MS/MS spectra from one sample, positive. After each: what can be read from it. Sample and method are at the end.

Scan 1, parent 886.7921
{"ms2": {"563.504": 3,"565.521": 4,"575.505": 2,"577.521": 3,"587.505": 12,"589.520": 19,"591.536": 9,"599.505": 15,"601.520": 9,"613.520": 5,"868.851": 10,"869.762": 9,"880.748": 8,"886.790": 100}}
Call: triacylglycerol; TG 53:4; C56H100O6; [M+NH4]+. Retention 10.4 min.
Assigned peaks: 563.504 C36H67O4+; 565.521 C36H69O4+; 575.505 C37H67O4+; 577.521 C37H69O4+; 587.505 C38H67O4+; 589.520 C38H69O4+; 591.536 C38H71O4+; 599.505 C39H67O4+; 601.520 C39H69O4+; 613.520 C40H69O4+; 869.762 C56H101O6+; 886.790 C56H104NO6+ (precursor)

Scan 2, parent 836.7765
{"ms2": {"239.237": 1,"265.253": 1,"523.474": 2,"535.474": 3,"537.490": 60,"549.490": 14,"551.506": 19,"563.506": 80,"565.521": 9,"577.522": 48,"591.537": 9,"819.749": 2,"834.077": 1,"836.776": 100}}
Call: [M+NH4]+ of TG 49:1, C52H98O6 (rule-based lipid annotation). Sum composition; the individual chains are not resolved. Retention 10.5 min.
Assigned peaks: 535.474 C34H63O4+; 537.490 C34H65O4+; 549.490 C35H65O4+; 551.506 C35H67O4+; 563.506 C36H67O4+; 565.521 C36H69O4+; 577.522 C37H69O4+; 591.537 C38H71O4+; 836.776 C52H102NO6+ (precursor)

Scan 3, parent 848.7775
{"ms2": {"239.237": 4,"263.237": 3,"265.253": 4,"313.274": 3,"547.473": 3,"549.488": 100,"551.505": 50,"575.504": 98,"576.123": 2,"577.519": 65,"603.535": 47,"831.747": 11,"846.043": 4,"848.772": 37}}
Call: [M+NH4]+ of TG 50:2, C53H98O6 (rule-based lipid annotation). Retention 10.3 min.
Assigned peaks: 265.253 C18H33O+; 549.488 C35H65O4+; 551.505 C35H67O4+; 575.504 C37H67O4+; 577.519 C37H69O4+; 603.535 C39H71O4+; 831.747 C53H99O6+; 848.772 C53H102NO6+ (precursor)

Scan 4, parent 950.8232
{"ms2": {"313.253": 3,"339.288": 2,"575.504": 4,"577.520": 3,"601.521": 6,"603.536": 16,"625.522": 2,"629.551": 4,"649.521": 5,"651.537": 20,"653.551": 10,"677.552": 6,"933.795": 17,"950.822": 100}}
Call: triacylglycerol; TG 58:7; C61H104O6; [M+NH4]+. Only the total of carbons and double bonds is known. Retention 10.4 min.
Assigned peaks: 313.253 C22H33O+; 339.288 C21H39O3+; 575.504 C37H67O4+; 577.520 C37H69O4+; 601.521 C39H69O4+; 603.536 C39H71O4+; 625.522 C41H69O4+; 629.551 C41H73O4+; 649.521 C43H69O4+; 651.537 C43H71O4+; 653.551 C43H73O4+; 677.552 C45H73O4+; 933.795 C61H105O6+; 950.822 C61H108NO6+ (precursor)

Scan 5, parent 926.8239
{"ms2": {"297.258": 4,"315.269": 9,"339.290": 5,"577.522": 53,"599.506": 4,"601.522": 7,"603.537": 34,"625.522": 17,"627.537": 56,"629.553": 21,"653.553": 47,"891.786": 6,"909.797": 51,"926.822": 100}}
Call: [M+NH4]+ of TG 56:5, C59H104O6 (rule-based lipid annotation). Retention 10.5 min.
Assigned peaks: 297.258 C22H33+; 315.269 C22H35O+; 339.290 C21H39O3+; 577.522 C37H69O4+; 599.506 C39H67O4+; 601.522 C39H69O4+; 603.537 C39H71O4+; 625.522 C41H69O4+; 627.537 C41H71O4+; 629.553 C41H73O4+; 653.553 C43H73O4+; 891.786 C59H103O5+; 909.797 C59H105O6+; 926.822 C59H108NO6+ (precursor)

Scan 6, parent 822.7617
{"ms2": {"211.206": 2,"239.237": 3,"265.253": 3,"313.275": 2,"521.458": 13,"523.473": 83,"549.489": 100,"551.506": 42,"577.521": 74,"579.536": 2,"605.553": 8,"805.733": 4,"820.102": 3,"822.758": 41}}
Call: Lipid: TG 48:1 (C51H96O6, [M+NH4]+). Retention 10.3 min.
Assigned peaks: 521.458 C33H61O4+; 523.473 C33H63O4+; 549.489 C35H65O4+; 551.506 C35H67O4+; 577.521 C37H69O4+; 605.553 C39H73O4+; 822.758 C51H100NO6+ (precursor)

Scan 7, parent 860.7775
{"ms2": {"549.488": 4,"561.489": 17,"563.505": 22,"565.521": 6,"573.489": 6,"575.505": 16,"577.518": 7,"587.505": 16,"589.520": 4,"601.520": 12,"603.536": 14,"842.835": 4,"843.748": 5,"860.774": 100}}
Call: Level 3: TG 51:3 | C54H98O6 | [M+NH4]+. Only the total of carbons and double bonds is known. Retention 10.3 min.
Assigned peaks: 549.488 C35H65O4+; 561.489 C36H65O4+; 563.505 C36H67O4+; 565.521 C36H69O4+; 573.489 C37H65O4+; 575.505 C37H67O4+; 577.518 C37H69O4+; 587.505 C38H67O4+; 589.520 C38H69O4+; 601.520 C39H69O4+; 603.536 C39H71O4+; 843.748 C54H99O6+; 860.774 C54H102NO6+ (precursor)

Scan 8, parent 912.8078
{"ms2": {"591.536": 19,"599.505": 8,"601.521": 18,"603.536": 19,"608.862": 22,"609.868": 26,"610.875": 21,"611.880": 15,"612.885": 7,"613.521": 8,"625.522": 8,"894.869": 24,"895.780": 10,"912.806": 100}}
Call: Lipid: TG 55:5 (C58H102O6, [M+NH4]+). Sum composition; the individual chains are not resolved. Retention 10.4 min.
Assigned peaks: 591.536 C38H71O4+; 599.505 C39H67O4+; 601.521 C39H69O4+; 603.536 C39H71O4+; 613.521 C40H69O4+; 625.522 C41H69O4+; 895.780 C58H103O6+; 912.806 C58H106NO6+ (precursor)

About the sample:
Method: QTOF positive mode
Run type: pooled QC
Title: Metabolomics Workbench ST000685 - GNPS - Lipidomics analysis for human liver cell lines
MassIVE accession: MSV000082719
